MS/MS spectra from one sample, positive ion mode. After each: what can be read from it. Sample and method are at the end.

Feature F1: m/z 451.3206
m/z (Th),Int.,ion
451.3206,1.00,C30H43O3+ precursor
405.3149,0.44,C29H41O+ (CH2O2 lost)
433.3118,0.22,C30H41O2+ (H2O lost)
187.1481,0.17,
199.1481,0.17,C15H19+
175.1481,0.12,
203.1788,0.12,C15H23+
201.1645,0.12,
217.1588,0.11,C15H21O+
177.1636,0.10,
189.1633,0.10,
237.1633,0.10,C18H21+
95.0859,0.09,
229.1588,0.08,C16H21O+
387.3024,0.08,
421.3094,0.07,
159.1171,0.07,C12H15+
119.0858,0.07,C9H11+
215.1433,0.07,
211.1477,0.06,C16H19+
173.1326,0.06,
109.1015,0.06,
149.1325,0.06,C11H17+
213.1640,0.06,C16H21+
161.1322,0.05,C12H17+
145.1015,0.05,C11H13+
157.1013,0.05,C12H13+
423.3250,0.05,
107.0855,0.05,C8H11+
163.1484,0.05,
185.1331,0.05,C14H17+
203.1435,0.05,
285.1850,0.05,
147.1173,0.05,C11H15+
227.9263,0.05,
171.1181,0.04,
Assignment: Formula C30H42O3, ion [M+H]+. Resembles Dysolenticin B (CC(C)=CC1C=C(C2CCC3(C)C4=CCC5C(C)(C)C(=O)CCC5(C)C4CCC23C)C(=O)O1) but not peak for peak; possibly an isomer. Belongs to Prenol lipids. tR 415 s.

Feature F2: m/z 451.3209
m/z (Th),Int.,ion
451.3203,1.00,C30H43O3+ precursor
405.3142,0.47,C29H41O+ (CH2O2 lost)
433.3106,0.25,C30H41O2+ (H2O lost)
187.1480,0.17,
175.1478,0.15,
189.1636,0.15,
199.1477,0.14,C15H19+
387.3060,0.13,C29H39+ (CH2O2 + H2O lost)
203.1797,0.11,C15H23+
177.1636,0.11,
237.1646,0.09,C18H21+
95.0858,0.09,C7H11+
213.1632,0.09,C16H21+
229.1581,0.09,C16H21O+
159.1165,0.09,C12H15+
201.1648,0.07,
217.1587,0.07,C15H21O+
393.2809,0.06,C27H37O2+ (C3H6O lost)
224.0277,0.06,
203.1436,0.06,C14H19O+
231.1744,0.06,C16H23O+
211.1477,0.06,C16H19+
237.0105,0.06,
185.1323,0.06,C14H17+
82.0041,0.05,C4H2O2+•
119.0847,0.05,C9H11+
Assignment: Composition C30H43O3+; not identified further. tR 417 s.

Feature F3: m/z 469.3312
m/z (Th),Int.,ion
469.3311,1.00,C30H45O4+ precursor
451.3210,0.68,C30H43O3+ (H2O lost)
423.3248,0.61,C29H43O2+ (CH2O2 lost)
187.1482,0.39,
203.1790,0.38,C15H23+
405.3135,0.35,C29H41O+ (CH2O2 + H2O lost)
235.1694,0.28,C15H23O2+
189.1636,0.26,
201.1638,0.23,
433.3101,0.18,C30H41O2+ (2 H2O lost)
177.1635,0.17,
217.1591,0.15,C15H21O+
119.0860,0.14,C9H11+
163.1480,0.14,
159.1171,0.13,C12H15+
175.1485,0.12,
109.1015,0.12,C8H13+
203.1431,0.12,C14H19O+
215.1435,0.10,C15H19O+
147.1169,0.10,C11H15+
247.1690,0.10,C16H23O2+
173.1315,0.10,
161.1323,0.09,C12H17+
185.1322,0.09,C14H17+
121.1016,0.09,C9H13+
95.0859,0.08,C7H11+
191.1810,0.08,
107.0860,0.08,C8H11+
226.1372,0.08,
149.1329,0.08,C11H17+
76.9487,0.07,
321.2546,0.07,
147.1705,0.06,
72.9269,0.06,
58.0746,0.05,
Assignment: Composition C30H45O4+; not identified further. Likely class: Prenol lipids. tR 415 s.

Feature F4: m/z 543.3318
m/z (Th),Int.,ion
187.1480,1.00,
203.1787,0.98,C15H23+
497.3263,0.97,C31H45O5+ (CH2O2 lost)
451.3205,0.97,C30H43O3+ (C2H4O4 lost)
189.1638,0.96,
405.3165,0.88,C29H41O+
201.1636,0.85,
199.1478,0.70,C15H19+
543.3315,0.61,C32H47O7+ precursor
217.1580,0.56,C15H21O+
423.3259,0.54,C29H43O2+
177.1638,0.48,
469.3310,0.46,C30H45O4+ (C2H2O3 lost)
173.1325,0.43,
433.3116,0.42,C30H41O2+
133.1013,0.42,C10H13+
175.1480,0.42,
159.1169,0.41,C12H15+
235.1690,0.40,C15H23O2+
203.1427,0.37,C14H19O+
479.3174,0.36,C31H43O4+ (CH2O2 + H2O lost)
213.1636,0.36,C16H21+
119.0857,0.36,C9H11+
291.1599,0.34,C17H23O4+
95.0860,0.32,C7H11+
163.1483,0.31,
247.1692,0.30,C16H23O2+
109.1014,0.28,C8H13+
149.1323,0.27,C11H17+
161.1323,0.26,C12H17+
145.1012,0.26,C11H13+
191.1791,0.25,C14H23+
107.0856,0.25,C8H11+
147.1166,0.25,C11H15+
387.3046,0.24,C29H39+
121.1013,0.23,C9H13+
Assignment: Composition C32H47O7+; not identified further. tR 414 s.

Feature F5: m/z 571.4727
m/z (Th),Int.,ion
571.4719,1.00,C37H63O4+ precursor
97.1015,0.42,C7H13+
69.0705,0.38,C5H9+
83.0860,0.36,C6H11+
93.0704,0.22,C7H9+
121.1015,0.18,C9H13+
81.0704,0.18,C6H9+
135.1171,0.17,C10H15+
67.0549,0.16,C5H7+
55.0550,0.16,C4H7+
57.0706,0.16,C4H9+
107.0857,0.15,C8H11+
95.0860,0.15,C7H11+
109.1016,0.14,C8H13+
79.0547,0.13,C6H7+
149.1326,0.13,C11H17+
111.1173,0.12,C8H15+
71.0862,0.09,C5H11+
147.1170,0.08,C11H15+
91.0543,0.07,C7H7+
105.0703,0.07,C8H9+
474.5584,0.06,
173.1325,0.06,
268.7190,0.06,
131.0861,0.06,C10H11+
159.1176,0.05,C12H15+
Assignment: Composition C37H63O4+; not identified further. Likely class: Glycerolipids. tR 422 s.

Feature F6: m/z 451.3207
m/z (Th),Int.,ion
451.3206,1.00,C30H43O3+ precursor
405.3148,0.55,C29H41O+ (CH2O2 lost)
433.3096,0.27,C30H41O2+ (H2O lost)
199.1481,0.18,C15H19+
175.1477,0.17,
215.1429,0.17,
187.1486,0.16,
189.1638,0.15,
177.1637,0.15,
203.1791,0.15,C15H23+
201.1638,0.14,
159.1168,0.14,C12H15+
229.1576,0.13,
173.1326,0.12,
217.1579,0.12,C15H21O+
213.1636,0.11,C16H21+
145.1007,0.10,C11H13+
211.1481,0.10,C16H19+
203.1428,0.10,
119.0855,0.09,C9H11+
387.3039,0.09,C29H39+ (CH2O2 + H2O lost)
133.1011,0.08,C10H13+
163.1479,0.08,
161.1326,0.08,C12H17+
421.3088,0.07,
95.0860,0.07,
107.0859,0.07,C8H11+
185.1324,0.07,C14H17+
423.3265,0.07,
231.1740,0.06,C16H23O+
157.1011,0.06,C12H13+
147.1164,0.06,C11H15+
393.2798,0.06,
197.1325,0.06,C15H17+
285.1835,0.06,
109.1013,0.05,
Assignment: Level 3: C30H42O3 | [M+H]+ | Dysolenticin B or isomer | CC(C)=CC1C=C(C2CCC3(C)C4=CCC5C(C)(C)C(=O)CCC5(C)C4CCC23C)C(=O)O1. Belongs to Lipids and lipid-like molecules > Prenol lipids. tR 425 s.

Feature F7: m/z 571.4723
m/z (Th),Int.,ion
571.4720,1.00,C37H63O4+ precursor
97.1016,0.48,C7H13+
83.0860,0.42,C6H11+
69.0704,0.35,C5H9+
81.0704,0.30,C6H9+
121.1014,0.29,C9H13+
93.0703,0.29,C7H9+
107.0857,0.21,C8H11+
79.0547,0.19,C6H7+
55.0550,0.19,C4H7+
67.0549,0.17,C5H7+
57.0707,0.15,C4H9+
95.0860,0.13,C7H11+
111.1170,0.13,C8H15+
71.0862,0.13,C5H11+
135.1163,0.12,C10H15+
85.1019,0.11,C6H13+
119.0851,0.11,C9H11+
105.0704,0.11,C8H9+
133.1011,0.10,C10H13+
109.1018,0.10,C8H13+
161.1328,0.09,C12H17+
91.0547,0.08,C7H7+
173.1327,0.08,
261.2207,0.07,C18H29O+
234.8310,0.07,
Assignment: Composition C37H63O4+; not identified further. Likely class: Glycerolipids. tR 418 s.

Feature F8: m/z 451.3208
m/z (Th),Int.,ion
451.3214,1.00,C30H43O3+ precursor
405.3154,0.59,C29H41O+ (CH2O2 lost)
433.3105,0.37,C30H41O2+ (H2O lost)
201.1631,0.21,
187.1483,0.21,
199.1483,0.18,C15H19+
189.1637,0.16,
177.1638,0.15,
387.3039,0.15,C29H39+ (CH2O2 + H2O lost)
203.1791,0.15,C15H23+
175.1482,0.14,
229.1585,0.14,C16H21O+
159.1169,0.14,C12H15+
213.1633,0.13,C16H21+
217.1587,0.12,C15H21O+
173.1326,0.11,
163.1482,0.11,
215.1430,0.10,
107.0859,0.09,C8H11+
119.0853,0.09,C9H11+
421.3124,0.08,
203.1440,0.08,
145.1007,0.08,C11H13+
161.1326,0.08,C12H17+
121.1010,0.07,C9H13+
253.1952,0.07,C19H25+
231.1735,0.07,C16H23O+
157.1012,0.06,C12H13+
247.1681,0.06,
95.0858,0.06,
211.1480,0.05,C16H19+
171.1169,0.05,C13H15+
189.1273,0.05,
160.8990,0.05,
185.1325,0.05,C14H17+
191.1428,0.05,
Assignment: Tentative: Dysolenticin B (C30H42O3, [M+H]+), CC12CCC(=O)C(C)(C)C1CC=C1C2CCC2(C)C(C3=CC(C=C(C)C)OC3=O)CCC12C, or a close isomer. (Lipids and lipid-like molecules > Prenol lipids). tR 424 s.

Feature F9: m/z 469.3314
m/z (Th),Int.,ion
469.3312,1.00,C30H45O4+ precursor
423.3260,0.64,C29H43O2+ (CH2O2 lost)
451.3201,0.59,C30H43O3+ (H2O lost)
203.1797,0.36,C15H23+
405.3154,0.33,C29H41O+ (CH2O2 + H2O lost)
187.1483,0.28,
189.1647,0.27,
235.1679,0.23,
201.1625,0.22,
177.1642,0.21,
217.1588,0.19,C15H21O+
203.1434,0.16,C14H19O+
95.0859,0.15,C7H11+
393.3139,0.14,C28H41O+ (C2H4O3 lost)
119.0857,0.14,C9H11+
159.1164,0.13,C12H15+
163.1479,0.13,
121.1013,0.13,C9H13+
439.3190,0.11,C29H43O3+ (CH2O lost)
175.1477,0.11,
109.1014,0.11,C8H13+
199.1479,0.10,C15H19+
173.1321,0.09,
133.1015,0.09,C10H13+
229.1585,0.09,C16H21O+
215.1426,0.09,C15H19O+
147.1168,0.09,C11H15+
433.3107,0.09,C30H41O2+ (2 H2O lost)
161.1316,0.08,
145.1011,0.08,C11H13+
249.1860,0.07,C16H25O2+
233.1544,0.07,C15H21O2+
299.2014,0.07,C20H27O2+
387.3056,0.07,C29H39+ (CH6O4 lost)
185.1330,0.06,C14H17+
247.1671,0.06,
Assignment: Composition C30H45O4+; not identified further. Likely class: Prenol lipids. tR 414 s.

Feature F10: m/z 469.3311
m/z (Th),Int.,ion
469.3326,1.00,C30H45O4+ precursor
451.3196,0.62,C30H43O3+ (H2O lost)
189.1638,0.57,
405.3144,0.54,C29H41O+ (CH2O2 + H2O lost)
187.1480,0.50,
203.1790,0.48,C15H23+
393.3155,0.46,C28H41O+ (C2H4O3 lost)
423.3243,0.46,C29H43O2+ (CH2O2 lost)
177.1638,0.43,
341.1292,0.41,
217.1589,0.37,C15H21O+
159.1170,0.32,C12H15+
203.1430,0.31,C14H19O+
439.3214,0.29,C29H43O3+ (CH2O lost)
235.1688,0.24,C15H23O2+
201.1638,0.22,
199.1478,0.21,C15H19+
215.1423,0.20,C15H19O+
433.3097,0.19,C30H41O2+ (2 H2O lost)
133.1010,0.17,C10H13+
321.2576,0.17,C24H33+
229.1580,0.16,C16H21O+
175.1478,0.15,
247.1686,0.15,C16H23O2+
189.1270,0.15,C13H17O+
191.1794,0.15,C14H23+
173.1328,0.15,
163.1479,0.14,
95.0857,0.14,C7H11+
119.0858,0.14,C9H11+
147.1168,0.13,C11H15+
161.0958,0.12,C11H13O+
121.1012,0.11,C9H13+
109.1015,0.11,C8H13+
375.3034,0.11,C28H39+ (C2H6O4 lost)
107.0859,0.11,C8H11+
Assignment: Composition C30H45O4+; not identified further. Likely class: Prenol lipids. tR 425 s.

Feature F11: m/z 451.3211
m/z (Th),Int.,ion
451.3203,1.00,C30H43O3+ precursor
405.3151,0.44,C29H41O+ (CH2O2 lost)
433.3105,0.28,C30H41O2+ (H2O lost)
201.1647,0.16,
387.3091,0.16,
187.1482,0.14,
199.1489,0.13,C15H19+
189.1645,0.12,
421.3103,0.12,C29H41O2+ (CH2O lost)
177.1649,0.11,
278.8921,0.10,
203.1796,0.10,C15H23+
175.1490,0.10,
149.9618,0.08,
159.1174,0.07,C12H15+
95.0865,0.07,C7H11+
Assignment: Composition C30H43O3+; not identified further. tR 419 s.

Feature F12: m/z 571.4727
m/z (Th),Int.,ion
571.4716,1.00,C37H63O4+ precursor
83.0860,0.41,C6H11+
97.1015,0.37,C7H13+
69.0704,0.29,C5H9+
121.1012,0.26,C9H13+
93.0703,0.24,C7H9+
95.0858,0.24,C7H11+
81.0704,0.23,C6H9+
107.0858,0.21,C8H11+
55.0550,0.17,C4H7+
135.1167,0.15,C10H15+
79.0549,0.14,C6H7+
71.0863,0.14,C5H11+
57.0707,0.14,C4H9+
67.0549,0.13,C5H7+
109.1014,0.13,C8H13+
111.1174,0.12,C8H15+
261.2213,0.12,C18H29O+
133.1012,0.10,C10H13+
201.1636,0.08,
119.0863,0.07,C9H11+
210.1102,0.06,
267.1680,0.06,
62.9225,0.06,
150.8645,0.06,
58.0042,0.05,
Assignment: Composition C37H63O4+; not identified further. Likely class: Glycerolipids. tR 421 s.

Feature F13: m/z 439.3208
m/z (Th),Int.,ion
393.3148,1.00,C28H41O+ (CH2O2 lost)
203.1429,1.00,C14H19O+
439.3201,0.54,C29H43O3+ precursor
203.1788,0.40,C15H23+
177.1636,0.39,
161.0959,0.26,C11H13O+
187.1482,0.19,
189.1272,0.19,C13H17O+
215.1429,0.16,C15H19O+
217.1588,0.16,C15H21O+
95.0861,0.10,C7H11+
189.1639,0.09,
175.1490,0.09,
421.3097,0.08,C29H41O2+ (H2O lost)
163.1483,0.08,
149.1328,0.07,C11H17+
147.0811,0.07,C10H11O+
185.1323,0.07,C14H17+
219.2115,0.06,C16H27+
191.1794,0.06,C14H23+
375.3049,0.06,C28H39+ (CH2O2 + H2O lost)
191.1437,0.06,C13H19O+
173.1324,0.05,
175.1121,0.05,C12H15O+
201.1275,0.05,C14H17O+
249.1843,0.05,C16H25O2+
243.1745,0.05,C17H23O+
207.1749,0.05,C14H23O+
111.0810,0.04,C7H11O+
121.1012,0.04,C9H13+
219.1747,0.04,C15H23O+
109.1014,0.04,C8H13+
201.1635,0.04,
Assignment: Composition C29H43O3+; not identified further. May be an in-source fragment of F10. tR 424 s.

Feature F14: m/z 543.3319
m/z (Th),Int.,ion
189.1637,1.00,
201.1636,0.92,
187.1478,0.91,
203.1794,0.85,C15H23+
497.3264,0.84,C31H45O5+ (CH2O2 lost)
217.1584,0.76,C15H21O+
235.1688,0.57,C15H23O2+
405.3151,0.57,C29H41O+
177.1637,0.44,
199.1479,0.43,C15H19+
451.3206,0.42,C30H43O3+ (C2H4O4 lost)
133.1012,0.37,C10H13+
247.1689,0.35,C16H23O2+
163.1482,0.33,
119.0857,0.31,C9H11+
175.1480,0.31,
159.1165,0.30,C12H15+
393.3164,0.30,C28H41O+
203.1433,0.27,C14H19O+
173.1324,0.27,
423.3255,0.26,C29H43O2+
421.3065,0.23,
215.1433,0.22,C15H19O+
95.0858,0.21,C7H11+
185.1320,0.20,C14H17+
149.1324,0.20,C11H17+
543.3348,0.19,C32H47O7+ precursor
147.1166,0.18,C11H15+
439.3208,0.18,C29H43O3+
433.3099,0.18,C30H41O2+
213.1636,0.17,C16H21+
145.1011,0.17,C11H13+
191.1793,0.16,C14H23+
321.2571,0.16,C24H33+
215.1795,0.15,C16H23+
205.1591,0.14,C14H21O+
Assignment: Composition C32H47O7+; not identified further. Likely class: Prenol lipids. tR 424 s.

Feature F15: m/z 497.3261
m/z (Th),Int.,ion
497.3250,1.00,C31H45O5+ precursor
203.1794,0.28,C15H23+
187.1479,0.26,
163.1480,0.25,
405.3156,0.20,C29H41O+ (C2H4O4 lost)
189.1639,0.20,
175.1485,0.18,
177.1640,0.18,
95.0860,0.17,C7H11+
423.3251,0.16,C29H43O2+ (C2H2O3 lost)
201.1635,0.16,
121.1012,0.15,C9H13+
149.1326,0.15,C11H17+
109.1014,0.12,C8H13+
215.1789,0.11,C16H23+
133.1012,0.10,C10H13+
135.1166,0.09,C10H15+
161.1321,0.08,C12H17+
119.0861,0.08,C9H11+
81.0705,0.07,C6H9+
145.1010,0.07,C11H13+
451.3199,0.07,C30H43O3+ (CH2O2 lost)
213.1623,0.07,
253.1947,0.07,C19H25+
255.2125,0.07,
479.3139,0.07,C31H43O4+ (H2O lost)
173.1323,0.06,
107.0856,0.06,C8H11+
159.1165,0.06,C12H15+
147.1163,0.06,C11H15+
189.1271,0.06,C13H17O+
307.1548,0.06,C17H23O5+
185.1325,0.05,C14H17+
229.1937,0.05,
243.2111,0.05,C18H27+
149.0955,0.05,C10H13O+
Assignment: Composition C31H45O5+; not identified further. tR 415 s.

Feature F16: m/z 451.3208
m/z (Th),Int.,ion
451.3209,1.00,C30H43O3+ precursor
405.3157,0.48,C29H41O+ (CH2O2 lost)
433.3095,0.37,C30H41O2+ (H2O lost)
199.1488,0.19,C15H19+
119.0859,0.18,C9H11+
175.1482,0.15,
187.1485,0.14,
177.1640,0.13,
173.1334,0.12,
203.1797,0.12,C15H23+
201.1639,0.12,
217.1595,0.11,C15H21O+
189.1647,0.11,
215.1434,0.10,C15H19O+
185.1332,0.09,C14H17+
159.1169,0.08,C12H15+
163.1481,0.08,
319.2430,0.07,C24H31+
368.9809,0.07,
175.1117,0.06,C12H15O+
211.1484,0.06,C16H19+
358.9944,0.06,
58.9419,0.06,
113.0954,0.06,C7H13O+
Assignment: Composition C30H43O3+; not identified further. tR 418 s.

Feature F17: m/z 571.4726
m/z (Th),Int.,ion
571.4720,1.00,C37H63O4+ precursor
83.0860,0.49,C6H11+
69.0706,0.42,C5H9+
97.1014,0.36,C7H13+
121.1015,0.30,C9H13+
93.0702,0.30,C7H9+
95.0861,0.26,C7H11+
81.0705,0.23,C6H9+
67.0550,0.19,C5H7+
57.0707,0.18,C4H9+
55.0550,0.18,C4H7+
79.0547,0.17,C6H7+
111.1170,0.14,C8H15+
107.0859,0.13,C8H11+
135.1169,0.13,C10H15+
109.1014,0.10,C8H13+
71.0862,0.09,C5H11+
261.2202,0.09,C18H29O+
105.0702,0.08,C8H9+
85.1018,0.07,C6H13+
131.0860,0.06,C10H11+
147.1169,0.06,C11H15+
149.1327,0.06,C11H17+
91.0550,0.06,C7H7+
317.8571,0.06,
Assignment: Composition C37H63O4+; not identified further. Likely class: Glycerolipids. tR 423 s.

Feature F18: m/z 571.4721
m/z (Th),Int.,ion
571.4708,1.00,C37H63O4+ precursor
97.1016,0.40,C7H13+
83.0861,0.34,C6H11+
69.0705,0.27,C5H9+
121.1014,0.24,C9H13+
93.0702,0.22,C7H9+
107.0854,0.21,C8H11+
81.0704,0.20,C6H9+
67.0549,0.19,C5H7+
95.0859,0.19,C7H11+
55.0550,0.15,C4H7+
57.0705,0.14,C4H9+
109.1015,0.14,C8H13+
135.1168,0.13,C10H15+
79.0550,0.11,C6H7+
149.1324,0.11,C11H17+
71.0862,0.11,C5H11+
261.2209,0.10,C18H29O+
119.0857,0.09,C9H11+
111.1170,0.09,C8H15+
161.1324,0.08,C12H17+
336.6929,0.08,
105.0699,0.07,C8H9+
243.2116,0.06,C18H27+
133.1008,0.06,C10H13+
557.0665,0.05,
372.9854,0.05,
364.9547,0.05,
53.0563,0.04,
182.8761,0.04,
53.0735,0.03,
Assignment: Composition C37H63O4+; not identified further. tR 425 s.

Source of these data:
Source: Synsepalum dulcificum
Acquired on: Orbitrap Fusion
Run details: setting: botanical garden, adult live plants; material: stem
Title: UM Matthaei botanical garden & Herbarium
Tags: Plant peptides
